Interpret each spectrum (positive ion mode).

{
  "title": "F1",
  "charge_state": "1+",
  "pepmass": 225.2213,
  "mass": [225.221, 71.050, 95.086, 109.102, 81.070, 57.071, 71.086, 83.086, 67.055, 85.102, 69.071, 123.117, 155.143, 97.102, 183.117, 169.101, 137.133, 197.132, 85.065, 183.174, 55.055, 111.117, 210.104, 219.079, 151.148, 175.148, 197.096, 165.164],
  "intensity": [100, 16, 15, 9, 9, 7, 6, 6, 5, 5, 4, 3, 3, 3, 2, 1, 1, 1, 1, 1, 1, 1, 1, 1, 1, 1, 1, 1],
  "ion": ["C15H29O+ precursor", "C4H7O+", "C7H11+", "C8H13+", "C6H9+", "C4H9+", "C5H11+", "C6H11+", "C5H7+", "C6H13+", "C5H9+", "C9H15+", "C10H19O+ (loss of C5H10)", "C7H13+", "", "", "C10H17+ (loss of C5H12O)", "", "C5H9O+", "C12H23O+ (loss of C3H6)", "C4H7+", "C8H15+", "", "", "C11H19+ (loss of C4H10O)", "", "", ""]
}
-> Composition C15H29O+; not identified further. (p = 1.00). Retention time: 13.3 min.

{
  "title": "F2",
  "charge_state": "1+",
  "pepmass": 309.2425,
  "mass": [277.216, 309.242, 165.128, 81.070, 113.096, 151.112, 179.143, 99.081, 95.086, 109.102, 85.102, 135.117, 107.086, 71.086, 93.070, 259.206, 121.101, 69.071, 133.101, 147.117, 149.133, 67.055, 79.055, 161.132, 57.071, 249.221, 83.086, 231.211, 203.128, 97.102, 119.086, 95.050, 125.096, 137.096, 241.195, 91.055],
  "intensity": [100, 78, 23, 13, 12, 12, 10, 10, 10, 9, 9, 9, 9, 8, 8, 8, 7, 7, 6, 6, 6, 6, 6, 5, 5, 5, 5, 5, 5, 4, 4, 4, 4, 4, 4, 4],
  "ion": ["C18H29O2+ (loss of CH4O)", "C19H33O3+ precursor", "C11H17O+", "C6H9+", "C7H13O+", "C10H15O+", "C12H19O+", "C6H11O+", "C7H11+", "C8H13+", "C6H13+", "C10H15+", "C8H11+", "C5H11+", "C7H9+", "C18H27O+ (loss of CH6O2)", "C9H13+", "C5H9+", "C10H13+", "C11H15+", "C11H17+", "C5H7+", "C6H7+", "C12H17+", "C4H9+", "C17H29O+ (loss of C2H4O2)", "C6H11+", "C17H27+ (loss of C2H6O3)", "", "C7H13+", "C9H11+", "C6H7O+", "C8H13O+", "C9H13O+", "C18H25+ (loss of CH8O3)", "C7H7+"]
}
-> Composition C19H33O3+; not identified further. Class: Fatty Acyls. (p = 1.00). Retention time: 13.4 min.

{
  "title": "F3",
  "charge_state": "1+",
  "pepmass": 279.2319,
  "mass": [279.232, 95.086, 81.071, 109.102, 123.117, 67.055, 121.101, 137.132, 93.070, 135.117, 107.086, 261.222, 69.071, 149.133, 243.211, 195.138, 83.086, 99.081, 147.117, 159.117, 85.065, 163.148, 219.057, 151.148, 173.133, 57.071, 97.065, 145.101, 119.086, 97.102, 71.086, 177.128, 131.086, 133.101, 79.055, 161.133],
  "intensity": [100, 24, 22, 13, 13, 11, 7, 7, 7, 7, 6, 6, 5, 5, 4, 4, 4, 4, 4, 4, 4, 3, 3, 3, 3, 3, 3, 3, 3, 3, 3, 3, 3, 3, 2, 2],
  "ion": ["C18H31O2+ precursor", "C7H11+", "C6H9+", "C8H13+", "C9H15+", "C5H7+", "C9H13+", "C10H17+", "C7H9+", "C10H15+", "C8H11+", "C18H29O+ (loss of H2O)", "C5H9+", "C11H17+", "C18H27+ (loss of 2 H2O)", "C12H19O2+ (loss of C6H12)", "C6H11+", "C6H11O+", "C11H15+", "", "C5H9O+", "C12H19+", "", "C11H19+", "", "C4H9+", "C6H9O+", "C11H13+", "C9H11+", "C7H13+", "C5H11+", "C12H17O+", "C10H11+", "C10H13+", "C6H7+", "C12H17+"]
}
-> Composition C18H31O2+; not identified further. (p = 1.00). Retention time: 13.5 min.

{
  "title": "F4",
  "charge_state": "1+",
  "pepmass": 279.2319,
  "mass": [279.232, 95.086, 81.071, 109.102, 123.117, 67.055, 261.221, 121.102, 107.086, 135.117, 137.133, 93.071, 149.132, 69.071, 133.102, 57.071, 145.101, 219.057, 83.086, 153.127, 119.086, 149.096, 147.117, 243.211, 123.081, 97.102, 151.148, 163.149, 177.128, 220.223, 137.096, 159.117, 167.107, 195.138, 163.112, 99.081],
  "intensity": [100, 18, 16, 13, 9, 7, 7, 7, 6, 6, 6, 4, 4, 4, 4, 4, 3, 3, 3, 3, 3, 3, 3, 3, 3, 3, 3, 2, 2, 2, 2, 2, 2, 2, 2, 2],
  "ion": ["C18H31O2+ precursor", "C7H11+", "C6H9+", "C8H13+", "C9H15+", "C5H7+", "C18H29O+ (loss of H2O)", "C9H13+", "C8H11+", "C10H15+", "C10H17+", "C7H9+", "C11H17+", "C5H9+", "C10H13+", "", "C11H13+", "", "C6H11+", "", "C9H11+", "C10H13O+", "C11H15+", "C18H27+ (loss of 2 H2O)", "C8H11O+", "C7H13+", "C11H19+", "C12H19+", "C12H17O+", "", "C9H13O+", "", "C10H15O2+", "C12H19O2+ (loss of C6H12)", "C11H15O+", ""]
}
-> [M+H]+ of C18H30O2. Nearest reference: FA 18:3; the fit is partial. The chain is known only by its carbons and double bonds. (fatty acid). Retention time: 13.4 min.

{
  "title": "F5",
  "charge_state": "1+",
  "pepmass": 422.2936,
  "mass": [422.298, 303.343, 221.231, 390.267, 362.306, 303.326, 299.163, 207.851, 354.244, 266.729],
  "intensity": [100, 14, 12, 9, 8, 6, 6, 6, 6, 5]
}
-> Unknown. Retention time: 13.4 min.

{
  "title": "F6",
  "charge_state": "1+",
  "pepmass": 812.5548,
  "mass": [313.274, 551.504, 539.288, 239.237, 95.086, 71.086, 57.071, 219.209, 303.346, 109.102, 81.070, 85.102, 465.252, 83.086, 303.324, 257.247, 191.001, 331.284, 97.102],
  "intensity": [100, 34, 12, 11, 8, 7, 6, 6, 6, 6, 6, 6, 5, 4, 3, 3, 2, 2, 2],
  "ion": ["C19H37O3+", "C35H67O4+", "C25H47O10S+", "C16H31O+", "C7H11+", "C5H11+", "C4H9+", "", "", "C8H13+", "C6H9+", "C6H13+", "C22H41O8S+", "", "", "", "", "", ""]
}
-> [M+NH4]+ of SQDG 16:0_16:0, C41H78O12S (rule-based lipid annotation). Branching and the place of the chain on the backbone are not determined. Retention time: 13.7 min.

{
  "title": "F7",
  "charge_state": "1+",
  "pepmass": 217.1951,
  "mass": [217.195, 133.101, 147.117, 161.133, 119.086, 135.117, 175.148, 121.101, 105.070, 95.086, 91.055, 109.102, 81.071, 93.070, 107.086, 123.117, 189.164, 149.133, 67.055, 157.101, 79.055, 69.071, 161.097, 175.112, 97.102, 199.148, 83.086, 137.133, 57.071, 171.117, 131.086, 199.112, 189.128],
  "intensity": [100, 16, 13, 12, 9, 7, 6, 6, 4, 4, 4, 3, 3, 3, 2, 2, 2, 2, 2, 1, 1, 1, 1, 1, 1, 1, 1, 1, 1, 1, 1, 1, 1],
  "ion": ["C16H25+ precursor", "C10H13+ (loss of C6H12)", "C11H15+ (loss of C5H10)", "C12H17+ (loss of C4H8)", "C9H11+ (loss of C7H14)", "C10H15+ (loss of C6H10)", "C13H19+ (loss of C3H6)", "C9H13+ (loss of C7H12)", "C8H9+", "C7H11+", "C7H7+", "C8H13+", "C6H9+", "C7H9+", "C8H11+", "C9H15+ (loss of C7H10)", "C14H21+ (loss of C2H4)", "C11H17+ (loss of C5H8)", "C5H7+", "", "C6H7+", "C5H9+", "", "", "C7H13+", "", "C6H11+", "C10H17+ (loss of C6H8)", "C4H9+", "", "", "", ""]
}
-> Composition C16H25+; not identified further. (p = 1.00). Retention time: 13.3 min.

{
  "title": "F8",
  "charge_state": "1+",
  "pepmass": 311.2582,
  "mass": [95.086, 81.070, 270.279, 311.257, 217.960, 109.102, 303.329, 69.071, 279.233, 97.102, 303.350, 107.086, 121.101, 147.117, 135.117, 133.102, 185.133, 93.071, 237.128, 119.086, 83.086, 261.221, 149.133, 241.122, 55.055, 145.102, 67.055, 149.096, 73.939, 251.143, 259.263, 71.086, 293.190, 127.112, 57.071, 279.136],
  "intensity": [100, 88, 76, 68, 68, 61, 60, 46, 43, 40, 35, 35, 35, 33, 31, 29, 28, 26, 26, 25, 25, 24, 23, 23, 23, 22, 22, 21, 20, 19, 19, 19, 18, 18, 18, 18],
  "ion": ["C7H11+", "C6H9+", "", "C19H35O3+ precursor", "", "C8H13+", "", "C5H9+", "C18H31O2+ (loss of CH4O)", "C7H13+", "", "C8H11+", "C9H13+", "C11H15+", "C10H15+", "C10H13+", "", "C7H9+", "", "C9H11+", "C6H11+", "C18H29O+ (loss of CH6O2)", "C11H17+", "", "C4H7+", "C11H13+", "C5H7+", "C10H13O+", "", "", "", "C5H11+", "", "C8H15O+", "C4H9+", ""]
}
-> Composition C19H35O3+; not identified further. (p = 1.00). Retention time: 13.7 min.

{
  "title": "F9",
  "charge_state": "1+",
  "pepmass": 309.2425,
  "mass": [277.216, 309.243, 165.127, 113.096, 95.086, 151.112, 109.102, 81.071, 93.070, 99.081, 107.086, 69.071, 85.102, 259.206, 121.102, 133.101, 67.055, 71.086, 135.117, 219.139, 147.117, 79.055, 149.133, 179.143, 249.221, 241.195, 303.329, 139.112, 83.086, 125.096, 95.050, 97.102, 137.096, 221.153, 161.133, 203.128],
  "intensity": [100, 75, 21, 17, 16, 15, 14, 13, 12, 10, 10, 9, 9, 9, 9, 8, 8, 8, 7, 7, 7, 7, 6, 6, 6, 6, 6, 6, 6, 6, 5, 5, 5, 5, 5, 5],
  "ion": ["C18H29O2+ (loss of CH4O)", "C19H33O3+ precursor", "C11H17O+", "C7H13O+", "C7H11+", "C10H15O+", "C8H13+", "C6H9+", "C7H9+", "C6H11O+", "C8H11+", "C5H9+", "C6H13+", "C18H27O+ (loss of CH6O2)", "C9H13+", "C10H13+", "C5H7+", "C5H11+", "C10H15+", "", "C11H15+", "C6H7+", "C11H17+", "C12H19O+", "C17H29O+ (loss of C2H4O2)", "C18H25+ (loss of CH8O3)", "", "C9H15O+", "C6H11+", "C8H13O+", "C6H7O+", "C7H13+", "C9H13O+", "C14H21O2+ (loss of C5H12O)", "C12H17+", ""]
}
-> Composition C19H33O3+; not identified further. Class: Fatty Acyls. (p = 1.00). Retention time: 13.7 min.

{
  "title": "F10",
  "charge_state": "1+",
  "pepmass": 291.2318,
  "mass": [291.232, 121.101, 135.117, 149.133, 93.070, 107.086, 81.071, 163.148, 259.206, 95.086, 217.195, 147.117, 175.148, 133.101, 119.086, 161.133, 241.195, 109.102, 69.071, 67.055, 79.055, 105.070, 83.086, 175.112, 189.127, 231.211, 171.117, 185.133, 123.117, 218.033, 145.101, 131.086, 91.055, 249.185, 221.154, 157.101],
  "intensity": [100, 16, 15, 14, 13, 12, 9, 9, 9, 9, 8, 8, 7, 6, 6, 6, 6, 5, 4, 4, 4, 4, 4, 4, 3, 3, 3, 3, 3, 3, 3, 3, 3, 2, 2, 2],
  "ion": ["C19H31O2+ precursor", "C9H13+", "C10H15+", "C11H17+", "C7H9+", "C8H11+", "C6H9+", "C12H19+", "C18H27O+ (loss of CH4O)", "C7H11+", "C16H25+ (loss of C3H6O2)", "C11H15+", "C13H19+", "C10H13+", "C9H11+", "C12H17+", "C18H25+ (loss of CH6O2)", "C8H13+", "", "", "C6H7+", "C8H9+", "C6H11+", "C12H15O+", "C13H17O+", "C17H27+ (loss of C2H4O2)", "", "", "C9H15+", "", "C11H13+", "C10H11+", "C7H7+", "C16H25O2+ (loss of C3H6)", "C14H21O2+ (loss of C5H10)", "C12H13+"]
}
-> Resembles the [M+H-H2O]+ spectrum of FA 18:3;O (m/z 277.2162); the precursor differs by +CH2. Ion formula C19H31O2+. Likely change: one more CH2 (methylated form or homolog). The scaffold is a hypothesis. Retention time: 13.5 min.

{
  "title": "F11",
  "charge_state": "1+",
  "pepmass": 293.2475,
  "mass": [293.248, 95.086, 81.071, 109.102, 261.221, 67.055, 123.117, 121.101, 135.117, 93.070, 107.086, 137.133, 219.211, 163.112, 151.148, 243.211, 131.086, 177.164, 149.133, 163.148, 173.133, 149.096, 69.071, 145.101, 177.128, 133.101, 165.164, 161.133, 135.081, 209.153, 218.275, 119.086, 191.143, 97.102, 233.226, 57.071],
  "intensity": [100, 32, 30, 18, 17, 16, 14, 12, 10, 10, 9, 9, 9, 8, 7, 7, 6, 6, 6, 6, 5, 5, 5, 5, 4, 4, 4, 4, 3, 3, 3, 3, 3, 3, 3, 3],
  "ion": ["C19H33O2+ precursor", "C7H11+", "C6H9+", "C8H13+", "C18H29O+ (loss of CH4O)", "C5H7+", "C9H15+", "C9H13+", "C10H15+", "C7H9+", "C8H11+", "C10H17+", "C16H27+ (loss of C3H6O2)", "C11H15O+", "C11H19+", "C18H27+ (loss of CH6O2)", "C10H11+", "C13H21+", "C11H17+", "C12H19+", "", "C10H13O+", "C5H9+", "C11H13+", "C12H17O+", "C10H13+", "C12H21+", "C12H17+", "C9H11O+", "C13H21O2+ (loss of C6H12)", "", "C9H11+", "C13H19O+", "C7H13+", "C17H29+ (loss of C2H4O2)", "C4H9+"]
}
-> Composition C19H33O2+; not identified further. Class: Fatty Acyls. (p = 1.00). Retention time: 13.7 min.

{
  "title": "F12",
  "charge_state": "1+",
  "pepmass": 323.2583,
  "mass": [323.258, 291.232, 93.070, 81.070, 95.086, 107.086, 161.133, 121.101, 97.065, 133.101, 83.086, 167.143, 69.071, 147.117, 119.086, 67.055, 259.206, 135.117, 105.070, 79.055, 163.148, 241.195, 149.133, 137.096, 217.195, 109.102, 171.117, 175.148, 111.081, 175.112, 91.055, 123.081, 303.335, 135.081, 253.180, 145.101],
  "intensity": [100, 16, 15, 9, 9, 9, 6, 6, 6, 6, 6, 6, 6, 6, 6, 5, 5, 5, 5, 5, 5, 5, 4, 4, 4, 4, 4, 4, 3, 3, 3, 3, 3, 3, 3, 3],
  "ion": ["C20H35O3+ precursor", "", "C7H9+", "C6H9+", "C7H11+", "C8H11+", "C12H17+", "C9H13+", "C6H9O+", "C10H13+", "C6H11+", "C11H19O+", "C5H9+", "C11H15+", "C9H11+", "C5H7+", "C18H27O+ (loss of C2H8O2)", "C10H15+", "C8H9+", "C6H7+", "C12H19+", "C18H25+ (loss of C2H10O3)", "C11H17+", "C9H13O+", "C16H25+", "C8H13+", "C13H15+", "C13H19+", "C7H11O+", "C12H15O+", "C7H7+", "C8H11O+", "", "C9H11O+", "", "C11H13+"]
}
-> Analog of FA 18:4 ethyl ester; mass difference +18.0106, +H2O. Ion formula C20H35O3+. The link is tentative. Retention time: 13.4 min.

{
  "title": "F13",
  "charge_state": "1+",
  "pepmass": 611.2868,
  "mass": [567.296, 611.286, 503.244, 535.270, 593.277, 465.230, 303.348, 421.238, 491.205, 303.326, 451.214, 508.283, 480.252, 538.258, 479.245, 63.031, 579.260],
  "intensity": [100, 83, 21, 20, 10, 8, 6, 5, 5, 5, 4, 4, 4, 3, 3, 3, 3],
  "ion": ["C34H39N4O4+ (loss of CO2)", "C35H39N4O6+ precursor", "", "C33H35N4O3+ (loss of C2H4O3)", "C35H37N4O5+ (loss of H2O)", "C29H29N4O2+", "", "", "", "", "", "", "", "", "", "", ""]
}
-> Likely formula C35H38N4O6 ([M+H]+, ion C35H39N4O6+). Class: Tetrapyrroles and derivatives. (p = 0.97). Retention time: 13.7 min.
Candidates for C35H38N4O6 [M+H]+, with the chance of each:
  CCC1c2cc3[nH]c4c(c3C)C(=O)C(C(=O)O)c4c3nc(cc4[nH]c(cc(n2)C1C)c(C(C)=O)c4C)C(C)C3CCC(=O)OC 0.19
  CCC1c2cc3[nH]c4c(c3C)C(=O)C(C(=O)OC)c4c3nc(cc4[nH]c(cc(n2)C1C)c(C(C)=O)c4C)C(C)C3CCC(=O)O 0.04
  other 0.77

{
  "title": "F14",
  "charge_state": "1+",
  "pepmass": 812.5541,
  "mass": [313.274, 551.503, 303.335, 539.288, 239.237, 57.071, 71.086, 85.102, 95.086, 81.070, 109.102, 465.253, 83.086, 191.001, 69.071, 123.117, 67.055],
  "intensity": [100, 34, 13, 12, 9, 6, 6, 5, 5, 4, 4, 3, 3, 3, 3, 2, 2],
  "ion": ["C19H37O3+", "C35H67O4+", "", "C25H47O10S+", "C16H31O+", "C4H9+", "C5H11+", "C6H13+", "C7H11+", "C6H9+", "", "", "", "", "", "", ""]
}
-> SQDG 16:0_16:0, C41H78O12S, [M+NH4]+; sulfoquinovosyldiacylglycerol by its class-specific fragments. Branching and the place of the chain on the backbone are not determined. Retention time: 13.6 min.

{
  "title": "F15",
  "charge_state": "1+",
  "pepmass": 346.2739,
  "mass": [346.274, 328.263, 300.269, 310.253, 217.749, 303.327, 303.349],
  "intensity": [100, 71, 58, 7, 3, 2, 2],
  "ion": ["C22H36NO2+ precursor", "C22H34NO+ (loss of H2O)", "C21H34N+ (loss of CH2O2)", "C22H32N+ (loss of 2 H2O)", "", "", ""]
}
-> Composition C22H36NO2+; not identified further. (p = 1.00). Retention time: 13.4 min.

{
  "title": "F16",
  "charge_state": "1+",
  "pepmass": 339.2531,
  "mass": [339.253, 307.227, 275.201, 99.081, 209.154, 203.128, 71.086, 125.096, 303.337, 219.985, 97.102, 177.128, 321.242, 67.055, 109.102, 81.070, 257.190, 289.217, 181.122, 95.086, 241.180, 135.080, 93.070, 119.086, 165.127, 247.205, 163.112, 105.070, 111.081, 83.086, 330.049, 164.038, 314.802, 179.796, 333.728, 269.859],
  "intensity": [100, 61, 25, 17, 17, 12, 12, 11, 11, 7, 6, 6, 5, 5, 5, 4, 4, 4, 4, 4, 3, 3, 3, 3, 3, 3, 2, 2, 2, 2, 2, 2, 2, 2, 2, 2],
  "ion": ["C20H35O4+ precursor", "C19H31O3+ (loss of CH4O)", "C18H27O2+ (loss of C2H8O2)", "C6H11O+", "C13H21O2+", "C10H19O4+", "C5H11+", "C8H13O+", "", "", "C7H13+", "C12H17O+", "C20H33O3+ (loss of H2O)", "C5H7+", "C8H13+", "C6H9+", "C18H25O+ (loss of C2H10O3)", "C19H29O2+ (loss of CH6O2)", "C11H17O2+", "C7H11+", "C14H25O3+ (loss of C6H10O)", "C9H11O+", "C7H9+", "C9H11+", "C11H17O+", "C17H27O+ (loss of C3H8O3)", "C11H15O+", "", "", "", "", "", "", "", "", ""]
}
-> Composition C20H35O4+; not identified further. (p = 1.00). Retention time: 13.5 min.

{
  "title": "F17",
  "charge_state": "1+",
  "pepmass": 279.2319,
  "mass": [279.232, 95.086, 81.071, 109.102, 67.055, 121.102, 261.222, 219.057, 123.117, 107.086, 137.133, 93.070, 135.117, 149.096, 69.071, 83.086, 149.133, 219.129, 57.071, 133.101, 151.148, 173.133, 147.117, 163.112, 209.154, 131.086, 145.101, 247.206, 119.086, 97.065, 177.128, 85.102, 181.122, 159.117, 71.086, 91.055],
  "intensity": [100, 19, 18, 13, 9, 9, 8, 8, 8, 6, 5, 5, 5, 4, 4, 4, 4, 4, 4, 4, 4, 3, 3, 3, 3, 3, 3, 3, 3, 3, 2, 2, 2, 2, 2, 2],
  "ion": ["C18H31O2+ precursor", "C7H11+", "C6H9+", "C8H13+", "C5H7+", "C9H13+", "C18H29O+ (loss of H2O)", "", "C9H15+", "C8H11+", "C10H17+", "C7H9+", "C10H15+", "C10H13O+", "C5H9+", "C6H11+", "C11H17+", "", "C4H9+", "C10H13+", "C11H19+", "", "C11H15+", "C11H15O+", "C13H21O2+ (loss of C5H10)", "C10H11+", "C11H13+", "C17H27O+ (loss of CH4O)", "C9H11+", "C6H9O+", "C12H17O+", "C6H13+", "C11H17O2+ (loss of C7H14)", "", "C5H11+", "C7H7+"]
}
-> Composition C18H31O2+; not identified further. Class: Fatty Acyls. (p = 1.00). Retention time: 13.6 min.

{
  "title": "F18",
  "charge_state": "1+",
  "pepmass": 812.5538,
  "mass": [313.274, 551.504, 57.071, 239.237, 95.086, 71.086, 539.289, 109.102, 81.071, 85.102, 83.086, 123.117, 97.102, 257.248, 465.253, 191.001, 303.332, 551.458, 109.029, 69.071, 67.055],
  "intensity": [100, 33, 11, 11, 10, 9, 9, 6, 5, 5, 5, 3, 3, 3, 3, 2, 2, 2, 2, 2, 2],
  "ion": ["C19H37O3+", "C35H67O4+", "C4H9+", "C16H31O+", "C7H11+", "C5H11+", "C25H47O10S+", "C8H13+", "C6H9+", "C6H13+", "C6H11+", "", "", "", "", "", "", "", "", "", ""]
}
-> Head-group and chain ions give sulfoquinovosyldiacylglycerol: SQDG 16:0_16:0, C41H78O12S, [M+NH4]+. The spectrum gives chain length, not branching or attachment site. Retention time: 13.5 min.

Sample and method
Listed for the study as a whole: Synechococcus, environmental samples
Mass spectrometer: Orbitrap QExactive HF
Preparation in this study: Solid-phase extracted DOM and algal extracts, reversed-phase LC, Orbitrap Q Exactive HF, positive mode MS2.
Material: mixture of algal extract and marine DOM
Study: DOM Interlab-LCMS 2021 - lab15
Accession: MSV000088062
